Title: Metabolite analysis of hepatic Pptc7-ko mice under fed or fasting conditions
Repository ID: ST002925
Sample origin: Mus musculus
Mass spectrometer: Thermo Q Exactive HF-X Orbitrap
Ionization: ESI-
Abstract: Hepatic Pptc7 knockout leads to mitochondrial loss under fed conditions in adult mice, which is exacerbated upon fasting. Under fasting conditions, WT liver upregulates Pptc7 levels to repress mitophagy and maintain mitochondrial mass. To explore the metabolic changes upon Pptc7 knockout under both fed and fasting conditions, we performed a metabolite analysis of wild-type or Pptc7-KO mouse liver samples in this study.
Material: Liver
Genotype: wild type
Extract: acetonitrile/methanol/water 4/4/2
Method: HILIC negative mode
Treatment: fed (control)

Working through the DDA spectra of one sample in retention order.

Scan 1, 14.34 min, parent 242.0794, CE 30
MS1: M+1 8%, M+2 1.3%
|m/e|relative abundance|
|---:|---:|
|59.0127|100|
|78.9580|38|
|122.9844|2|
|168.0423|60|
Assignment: Ion formula C7H17NO6P-; adduct and structure open.
Annotated peaks: 59.0127: C2H3O2- (C5H14NO4P lost); 78.9580: O3P- (C7H17NO3 lost); 168.0423: C4H11NO4P- (C3H6O2 lost)

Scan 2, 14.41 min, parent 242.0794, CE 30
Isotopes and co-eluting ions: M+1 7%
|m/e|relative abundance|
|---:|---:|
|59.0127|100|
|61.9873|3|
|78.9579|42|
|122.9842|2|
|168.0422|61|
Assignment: Ion formula C7H17NO6P-; adduct and structure open.
Annotated peaks: 59.0127: C2H3O2- (C5H14NO4P lost); 78.9579: O3P- (C7H17NO3 lost); 168.0422: C4H11NO4P- (C3H6O2 lost)

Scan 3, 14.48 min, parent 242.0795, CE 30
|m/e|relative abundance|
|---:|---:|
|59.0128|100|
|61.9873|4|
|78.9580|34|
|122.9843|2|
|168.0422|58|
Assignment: Ion formula C7H17NO6P-; adduct and structure open.
Annotated peaks: 59.0128: C2H3O2- (C5H14NO4P lost); 78.9580: O3P- (C7H17NO3 lost); 168.0422: C4H11NO4P- (C3H6O2 lost)

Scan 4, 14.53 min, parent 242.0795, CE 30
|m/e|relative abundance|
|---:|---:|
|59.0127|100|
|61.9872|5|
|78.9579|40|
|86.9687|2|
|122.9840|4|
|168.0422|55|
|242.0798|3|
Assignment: Ion formula C7H17NO6P-; adduct and structure open.
Annotated peaks: 59.0127: C2H3O2- (C5H14NO4P lost); 78.9579: O3P- (C7H17NO3 lost); 168.0422: C4H11NO4P- (C3H6O2 lost); 242.0798: C7H17NO6P- precursor

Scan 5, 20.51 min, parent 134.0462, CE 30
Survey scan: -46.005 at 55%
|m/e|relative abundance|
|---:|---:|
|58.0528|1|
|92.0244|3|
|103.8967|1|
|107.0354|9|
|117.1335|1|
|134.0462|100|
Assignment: Ion formula C5H4N5-; adduct and structure open.
Annotated peaks: 92.0244: C4H2N3- (CH2N2 lost); 107.0354: C4H3N4- (HCN lost); 134.0462: C5H4N5- precursor

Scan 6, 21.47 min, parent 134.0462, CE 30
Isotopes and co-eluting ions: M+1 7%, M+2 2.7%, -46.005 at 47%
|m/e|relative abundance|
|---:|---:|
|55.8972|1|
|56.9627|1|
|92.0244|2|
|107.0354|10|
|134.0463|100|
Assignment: Ion formula C5H4N5-; adduct and structure open.
Annotated peaks: 92.0244: C4H2N3- (CH2N2 lost); 107.0354: C4H3N4- (HCN lost); 134.0463: C5H4N5- precursor

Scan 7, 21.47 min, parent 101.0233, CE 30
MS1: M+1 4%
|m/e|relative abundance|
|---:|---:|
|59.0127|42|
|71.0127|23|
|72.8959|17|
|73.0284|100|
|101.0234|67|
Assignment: Ion formula C4H5O3-; adduct and structure open.
Annotated peaks: 59.0127: C2H3O2- (C2H2O lost); 71.0127: C3H3O2- (CH2O lost); 73.0284: C3H5O2- (CO lost); 101.0234: C4H5O3- precursor

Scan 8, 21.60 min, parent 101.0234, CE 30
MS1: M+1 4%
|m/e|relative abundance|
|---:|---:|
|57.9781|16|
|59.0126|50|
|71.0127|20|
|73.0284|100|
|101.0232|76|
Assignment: Ion formula C4H5O3-; adduct and structure open.
Annotated peaks: 59.0126: C2H3O2- (C2H2O lost); 71.0127: C3H3O2- (CH2O lost); 73.0284: C3H5O2- (CO lost); 101.0232: C4H5O3- precursor

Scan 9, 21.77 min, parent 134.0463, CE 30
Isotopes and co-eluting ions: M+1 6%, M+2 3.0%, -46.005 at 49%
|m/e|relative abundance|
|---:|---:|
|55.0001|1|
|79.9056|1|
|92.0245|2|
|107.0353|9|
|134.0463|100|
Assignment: Ion formula C5H4N5-; adduct and structure open.
Annotated peaks: 92.0245: C4H2N3- (CH2N2 lost); 107.0353: C4H3N4- (HCN lost); 134.0463: C5H4N5- precursor

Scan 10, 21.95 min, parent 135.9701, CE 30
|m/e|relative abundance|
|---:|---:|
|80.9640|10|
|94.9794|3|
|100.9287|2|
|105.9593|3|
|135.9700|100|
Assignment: C2H2NO4S-; most likely C2H3NO4S as [M-H]-. No structure assigned.
Annotated peaks: 80.9640: HO3S- (C2HNO lost); 105.9593: CNO3S- (CH2O lost); 135.9700: C2H2NO4S- precursor
Structure candidates for C2H3NO4S [M-H]-, most likely first: 0.19 isocyanatomethanesulfonic acid, O=C=NCS(=O)(=O)O; 0.05 O=C1COS(=O)(=O)N1 (in silico); 0.76 none of these

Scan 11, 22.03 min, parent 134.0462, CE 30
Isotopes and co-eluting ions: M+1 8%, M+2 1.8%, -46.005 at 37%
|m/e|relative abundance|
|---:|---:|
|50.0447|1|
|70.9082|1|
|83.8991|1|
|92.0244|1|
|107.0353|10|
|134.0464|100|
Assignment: Ion formula C5H4N5-; adduct and structure open.
Annotated peaks: 92.0244: C4H2N3- (CH2N2 lost); 107.0353: C4H3N4- (HCN lost); 134.0464: C5H4N5- precursor

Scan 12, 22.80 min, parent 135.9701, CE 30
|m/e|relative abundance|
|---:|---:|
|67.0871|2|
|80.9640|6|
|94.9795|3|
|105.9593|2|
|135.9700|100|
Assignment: C2H2NO4S-; most likely C2H3NO4S as [M-H]-. No structure assigned.
Annotated peaks: 80.9640: HO3S- (C2HNO lost); 105.9593: CNO3S- (CH2O lost); 135.9700: C2H2NO4S- precursor
Structure candidates for C2H3NO4S [M-H]-, most likely first: 0.19 isocyanatomethanesulfonic acid, O=C=NCS(=O)(=O)O; 0.05 O=C1COS(=O)(=O)N1 (in silico); 0.76 none of these
